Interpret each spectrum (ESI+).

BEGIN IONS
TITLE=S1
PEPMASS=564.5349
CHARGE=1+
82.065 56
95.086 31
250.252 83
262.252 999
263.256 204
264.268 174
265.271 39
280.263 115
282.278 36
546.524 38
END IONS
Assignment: C36H70NO3+; most likely C36H69NO3 as [M+H]+. No structure assigned. Class: Sphingolipids. (p = 0.98). Retention time: 7.0 min.
Annotated peaks: m/z 82.065 C5H8N+; m/z 250.252 C17H32N+; m/z 262.252 C18H32N+; m/z 264.268 C18H34N+; m/z 280.263 C18H34NO+

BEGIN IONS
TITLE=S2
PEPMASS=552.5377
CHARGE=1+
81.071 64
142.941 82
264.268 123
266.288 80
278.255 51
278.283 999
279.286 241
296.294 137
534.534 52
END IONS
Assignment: C35H70NO3+; most likely C35H69NO3 as [M+H]+. No structure assigned. Class: Sphingolipids. (p = 0.96). Retention time: 7.2 min.
Annotated peaks: m/z 81.071 C6H9+; m/z 264.268 C18H34N+; m/z 278.283 C19H36N+; m/z 296.294 C19H38NO+

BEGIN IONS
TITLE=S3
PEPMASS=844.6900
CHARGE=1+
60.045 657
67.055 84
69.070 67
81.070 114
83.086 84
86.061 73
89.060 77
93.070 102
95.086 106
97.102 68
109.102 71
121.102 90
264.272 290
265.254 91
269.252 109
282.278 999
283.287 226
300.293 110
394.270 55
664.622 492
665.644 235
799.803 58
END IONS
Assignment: C48H94NO10+; most likely C48H93NO10 as [M+H]+. No structure assigned. (p = 0.93). Retention time: 7.5 min.
Annotated peaks: m/z 60.045 C2H6NO+; m/z 67.055 C5H7+; m/z 69.070 C5H9+; m/z 81.070 C6H9+; m/z 83.086 C6H11+; m/z 86.061 C4H8NO+; m/z 93.070 C7H9+; m/z 95.086 C7H11+; m/z 97.102 C7H13+; m/z 109.102 C8H13+; m/z 265.254 C18H33O+; m/z 282.278 C18H36NO+; m/z 664.622 C42H82NO4+ loss of C6H12O6; m/z 665.644 C43H85O4+ loss of C5H9NO6

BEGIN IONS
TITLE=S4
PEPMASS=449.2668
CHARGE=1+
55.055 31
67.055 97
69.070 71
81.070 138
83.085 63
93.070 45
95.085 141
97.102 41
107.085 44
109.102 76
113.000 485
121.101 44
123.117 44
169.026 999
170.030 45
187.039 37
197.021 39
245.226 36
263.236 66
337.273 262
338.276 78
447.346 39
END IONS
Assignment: C22H42O7P+; most likely C22H41O7P as [M+H]+. No structure assigned. Class: Glycerophospholipids. (p = 0.95). Retention time: 7.7 min.
Ranked candidates for C22H41O7P [M+H]+: 44% CCCCCC=CCC=CCCCCCCCC(=O)OCC(O)COP(=O)(O)OC; 5% CCCCCC=CCC=CCCCCCCCC(=O)OC(CO)COP(=O)(O)OC (in silico); 51% other
Annotated peaks: m/z 67.055 C5H7+; m/z 69.070 C5H9+; m/z 81.070 C6H9+; m/z 83.085 C6H11+; m/z 93.070 C7H9+; m/z 95.085 C7H11+; m/z 97.102 C7H13+; m/z 107.085 C8H11+; m/z 109.102 C8H13+; m/z 113.000 CH6O4P+; m/z 123.117 C9H15+; m/z 169.026 C4H10O5P+; m/z 263.236 C18H31O+ loss of C4H11O6P; m/z 337.273 C21H37O3+ loss of CH5O4P

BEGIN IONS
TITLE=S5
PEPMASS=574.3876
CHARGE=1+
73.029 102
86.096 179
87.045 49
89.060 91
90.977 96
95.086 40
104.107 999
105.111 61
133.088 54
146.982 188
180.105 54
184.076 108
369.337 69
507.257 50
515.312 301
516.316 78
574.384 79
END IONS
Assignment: [M+Na]+ of C28H58NO7P. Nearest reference: LPC 20:0; the fit is partial. Class: lysophosphatidylcholine. Retention time: 7.7 min.
Annotated peaks: m/z 86.096 C5H12N+; m/z 95.086 C7H11+; m/z 104.107 C5H14NO+; m/z 146.982 C2H5NaO4P+; m/z 184.076 C12H10NO+; m/z 369.337 C23H45O3+; m/z 515.312 C25H49NaO7P+ loss of C3H9N; m/z 574.384 C28H58NNaO7P+ (precursor)

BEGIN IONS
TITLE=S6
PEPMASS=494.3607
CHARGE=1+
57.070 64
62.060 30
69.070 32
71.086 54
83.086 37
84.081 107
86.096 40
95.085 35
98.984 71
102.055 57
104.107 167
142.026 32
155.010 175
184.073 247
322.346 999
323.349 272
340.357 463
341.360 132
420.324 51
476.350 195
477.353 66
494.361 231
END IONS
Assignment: Tentative: LPE O-20:1 (C25H52NO6P, [M+H]+). Compound class: ether lysophosphatidylethanolamine. Retention time: 7.7 min.
Annotated peaks: m/z 155.010 C3H8O5P+; m/z 322.346 C22H44N+ loss of C3H9O6P; m/z 340.357 C22H46NO+ loss of C3H7O5P; m/z 420.324 C22H47NO4P+ loss of C3H6O2; m/z 476.350 C25H51NO5P+ loss of H2O; m/z 494.361 C25H53NO6P+ (precursor)

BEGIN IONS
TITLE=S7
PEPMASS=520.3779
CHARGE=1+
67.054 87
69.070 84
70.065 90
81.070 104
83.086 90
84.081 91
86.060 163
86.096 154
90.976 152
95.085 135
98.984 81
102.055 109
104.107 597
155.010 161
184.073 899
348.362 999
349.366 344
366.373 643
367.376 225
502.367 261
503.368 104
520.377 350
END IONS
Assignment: Composition C27H55NO6P+; not identified further. Class: Glycerophospholipids. (p = 0.96). Retention time: 7.7 min.
Annotated peaks: m/z 67.054 C5H7+; m/z 69.070 C5H9+; m/z 70.065 C4H8N+; m/z 81.070 C6H9+; m/z 83.086 C6H11+; m/z 84.081 C5H10N+; m/z 86.060 C4H8NO+; m/z 86.096 C5H12N+; m/z 95.085 C7H11+; m/z 98.984 H4O4P+; m/z 102.055 C4H8NO2+; m/z 104.107 C5H14NO+; m/z 155.010 C3H8O5P+; m/z 184.073 C5H15NO4P+; m/z 348.362 C24H46N+ loss of C3H9O6P; m/z 366.373 C24H48NO+ loss of C3H7O5P; m/z 502.367 C27H53NO5P+ loss of H2O; m/z 520.377 C27H55NO6P+ (precursor)

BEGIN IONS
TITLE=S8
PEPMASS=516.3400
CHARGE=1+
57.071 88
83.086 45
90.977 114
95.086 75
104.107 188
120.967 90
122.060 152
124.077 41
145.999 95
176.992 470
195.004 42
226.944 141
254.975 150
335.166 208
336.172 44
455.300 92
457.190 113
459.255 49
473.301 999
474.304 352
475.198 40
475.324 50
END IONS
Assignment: Lipid LPE O-20:1 (C25H52NO6P, [M+Na]+); chains and positions are not fixed. Another ion of the same compound would help confirm this. (p = 0.91). Retention time: 7.7 min.
Annotated peaks: m/z 57.071 C4H9+; m/z 83.086 C6H11+; m/z 95.086 C7H11+; m/z 104.107 C5H14NO+; m/z 120.967 C2H2O4P+; m/z 122.060 C7H8NO+; m/z 124.077 C7H10NO+; m/z 145.999 C4H5NO3P+; m/z 176.992 C3H7NaO5P+; m/z 473.301 C23H47NaO6P+ loss of C2H5N

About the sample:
Source: Homo sapiens
MS platform: Q Exactive
Preparation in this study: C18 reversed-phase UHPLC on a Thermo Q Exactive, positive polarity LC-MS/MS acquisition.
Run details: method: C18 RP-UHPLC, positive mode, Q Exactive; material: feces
Project: ONR HumanStudy
MassIVE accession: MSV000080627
